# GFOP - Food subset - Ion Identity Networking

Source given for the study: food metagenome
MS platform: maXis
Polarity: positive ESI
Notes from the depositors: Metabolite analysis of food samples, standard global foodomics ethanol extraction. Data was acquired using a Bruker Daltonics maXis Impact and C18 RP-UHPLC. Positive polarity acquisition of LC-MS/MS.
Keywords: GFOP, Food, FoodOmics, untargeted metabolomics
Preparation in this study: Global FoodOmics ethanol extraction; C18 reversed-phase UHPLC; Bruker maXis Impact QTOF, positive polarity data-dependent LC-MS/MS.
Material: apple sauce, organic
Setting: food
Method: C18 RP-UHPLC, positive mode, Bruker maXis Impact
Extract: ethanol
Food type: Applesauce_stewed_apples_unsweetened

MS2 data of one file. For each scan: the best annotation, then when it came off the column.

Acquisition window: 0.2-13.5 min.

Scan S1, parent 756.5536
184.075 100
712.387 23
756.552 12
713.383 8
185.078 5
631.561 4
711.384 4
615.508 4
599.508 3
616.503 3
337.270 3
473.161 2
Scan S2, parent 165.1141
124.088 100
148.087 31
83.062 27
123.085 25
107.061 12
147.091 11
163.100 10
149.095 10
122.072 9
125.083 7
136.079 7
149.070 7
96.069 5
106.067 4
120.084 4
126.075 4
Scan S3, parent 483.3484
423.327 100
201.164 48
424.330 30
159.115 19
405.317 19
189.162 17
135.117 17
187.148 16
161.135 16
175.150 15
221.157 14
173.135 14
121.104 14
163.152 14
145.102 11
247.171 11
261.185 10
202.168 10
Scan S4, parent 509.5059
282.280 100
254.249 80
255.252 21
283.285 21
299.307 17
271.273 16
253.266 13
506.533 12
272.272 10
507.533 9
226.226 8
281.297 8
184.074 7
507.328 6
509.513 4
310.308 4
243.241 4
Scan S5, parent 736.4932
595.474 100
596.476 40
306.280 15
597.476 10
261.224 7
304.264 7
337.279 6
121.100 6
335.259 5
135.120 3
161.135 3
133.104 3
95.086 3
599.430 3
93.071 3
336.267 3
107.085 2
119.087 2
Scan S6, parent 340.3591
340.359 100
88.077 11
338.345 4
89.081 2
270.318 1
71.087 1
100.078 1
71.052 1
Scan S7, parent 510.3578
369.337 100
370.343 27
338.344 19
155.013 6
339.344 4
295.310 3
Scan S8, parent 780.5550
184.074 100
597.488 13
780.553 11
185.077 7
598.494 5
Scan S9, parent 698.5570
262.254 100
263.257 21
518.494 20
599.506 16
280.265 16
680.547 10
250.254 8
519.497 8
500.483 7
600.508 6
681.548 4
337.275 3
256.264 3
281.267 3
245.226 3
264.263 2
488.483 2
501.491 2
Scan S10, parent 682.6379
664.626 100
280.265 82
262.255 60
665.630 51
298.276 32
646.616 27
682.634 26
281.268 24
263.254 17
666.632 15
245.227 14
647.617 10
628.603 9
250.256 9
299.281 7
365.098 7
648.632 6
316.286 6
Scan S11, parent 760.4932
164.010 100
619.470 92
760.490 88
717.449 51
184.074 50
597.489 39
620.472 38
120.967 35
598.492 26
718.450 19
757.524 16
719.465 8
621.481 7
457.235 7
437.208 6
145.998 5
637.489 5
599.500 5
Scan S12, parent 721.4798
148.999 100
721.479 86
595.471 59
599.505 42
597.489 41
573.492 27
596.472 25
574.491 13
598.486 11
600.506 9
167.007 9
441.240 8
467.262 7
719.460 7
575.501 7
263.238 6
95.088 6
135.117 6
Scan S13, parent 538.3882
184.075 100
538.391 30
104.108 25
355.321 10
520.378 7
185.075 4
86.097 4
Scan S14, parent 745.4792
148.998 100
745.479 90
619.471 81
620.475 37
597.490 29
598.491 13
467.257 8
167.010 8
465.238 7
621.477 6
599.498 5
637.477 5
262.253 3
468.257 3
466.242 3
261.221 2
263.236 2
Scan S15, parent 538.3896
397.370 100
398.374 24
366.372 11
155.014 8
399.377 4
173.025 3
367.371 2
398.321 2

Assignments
S1 (756.5536): PC 34:3, C42H78NO8P, [M+H]+; phosphatidylcholine by its class-specific fragments. Retention 10.0 min.
Peak assignments: 184.075 C5H15NO4P+; 756.552 precursor
S2 (165.1141): The ion is C8H13N4+. This ion alone may not settle the call. Retention 13.1 min.
Peak assignments: 106.067 C7H8N+; 107.061 C6H7N2+; 122.072 C6H8N3+; 124.088 C6H10N3+; 125.083 C5H9N4+
S3 (483.3484): The ion is C31H47O4+. Retention 8.3 min.
Peak assignments: 135.117 C10H15+; 145.102 C11H13+; 187.148 C14H19+; 201.164 C15H21+; 247.171 C16H23O2+; 405.317 C29H41O+; 423.327 C29H43O2+
S4 (509.5059): Ion C32H65N2O2+, likely [M+H]+ of C32H64N2O2; structure open. Retention 11.2 min.
Structure candidates for C32H64N2O2 [M+H]+, most likely first: N-[2-(tetradecanoylamino)ethyl]hexadecanamide, CCCCCCCCCCCCCCCC(=O)NCCNC(=O)CCCCCCCCCCCCC (0.50); not listed (0.50)
Peak assignments: 253.266 C16H33N2+; 254.249 C16H32NO+; 281.297 C18H37N2+; 282.280 C18H36NO+; 299.307 C18H39N2O+; 509.513 precursor
S5 (736.4932): phosphatidylethanolamine; PE 36:6; C41H70NO8P; [M+H]+. Retention 9.7 min.
Peak assignments: 304.264 C20H34NO+; 306.280 C20H36NO+
S6 (340.3591): Ion C22H46NO+, likely [M+H]+ of C22H45NO; structure open. Retention 10.0 min.
Structure candidates for C22H45NO [M+H]+, most likely first: N-octadecylbutanamide, CCCCCCCCCCCCCCCCCCNC(=O)CCC (0.06); 2-methyl-N-octadecylpropanamide, CCCCCCCCCCCCCCCCCCNC(=O)C(C)C (0.04); 4-octadecylmorpholine, CCCCCCCCCCCCCCCCCCN1CCOCC1 (0.03); not listed (0.87)
Peak assignments: 71.087 C5H11+; 88.077 C4H10NO+; 270.318 C18H40N+; 340.359 precursor
S7 (510.3578): Level 3: LPE 20:0 | C25H52NO7P | [M+H]+. Retention 8.2 min.
Peak assignments: 338.344 C22H44NO+
S8 (780.5550): phosphatidylcholine; PC 36:5; C44H78NO8P; [M+H]+. Retention 10.9 min.
Peak assignments: 184.074 C5H15NO4P+; 597.488 C32H70O7P+; 780.553 precursor
S9 (698.5570): Ion C40H76NO8+, likely [M+H]+ of C40H75NO8; structure open. Retention 10.2 min.
Peak assignments: 250.254 C17H32N+; 262.254 C18H32N+; 280.265 C18H34NO+; 599.506 C39H67O4+
S10 (682.6379): Ion C42H84NO5+, likely [M+H]+ of C42H83NO5; structure open. Retention 10.1 min.
Peak assignments: 262.255 C18H32N+; 280.265 C18H34NO+; 298.276 C18H36NO2+; 316.286 C18H38NO3+; 646.616 C42H80NO3+; 664.626 C42H82NO4+; 682.634 precursor
S11 (760.4932): The ion is C41H72NNaO8P+. Retention 10.1 min.
Peak assignments: 145.998 C2H6NNaO3P+; 164.010 C2H8NNaO4P+; 457.235 C21H39NaO7P+; 717.449 C39H67NaO8P+; 719.465 C39H69NaO8P+; 760.490 precursor
S12 (721.4798): Ion C39H71NaO8P+, likely [M+Na]+ of C39H71O8P; structure open. Retention 11.7 min.
Structure candidates for C39H71O8P [M+Na]+, most likely first: CCC=CCC=CCC=CCCCCCCCC(=O)OC(COC(=O)CCCCCCCCCCCCCCC)COP(=O)(O)OCC (0.30); CCC=CCC=CCC=CCCCCCCCC(=O)OCC(COP(=O)(O)OCC)OC(=O)CCCCCCCCCCCCCCC (in silico) (0.06); CCCCC=CCCCCCCCC(=O)OCC(COP(=O)(O)OCC)OC(=O)CCCCCCCCCC=CCC=CCCCCC (0.05); not listed (0.59)
Peak assignments: 148.999 C2H7NaO4P+; 263.238 C18H31O+; 441.240 C21H39NaO6P+; 573.492 C37H65O4+; 597.489 C37H66NaO4+; 599.505 C37H68NaO4+; 721.479 precursor
S13 (538.3882): Fragments are those of a lysophosphatidylcholine. Mass fits LPC 19:0, C27H56NO7P, as [M+H]+. Retention 8.0 min.
Peak assignments: 104.108 C5H14NO+; 184.075 C5H15NO4P+; 520.378 C27H55NO6P+; 538.391 precursor
S14 (745.4792): Ion C41H71NaO8P+, likely [M+Na]+ of C41H71O8P; structure open. Retention 10.6 min.
Structure candidates for C41H71O8P [M+Na]+, most likely first: CCC=CCC=CCC=CCCCCCCCC(=O)OC(COC(=O)CCCCCCCC=CCC=CCCCCC)COP(=O)(O)OCC (0.30); not listed (0.70)
Peak assignments: 148.998 C2H7NaO4P+; 167.010 C2H9NaO5P+; 467.257 C23H41NaO6P+; 637.477 C39H67NaO3P+; 745.479 precursor
S15 (538.3896): Level 3: LPE 22:0 | C27H56NO7P | [M+H]+. The spectrum gives chain length, not branching or attachment site. Retention 8.9 min.
Peak assignments: 397.370 C25H49O3+
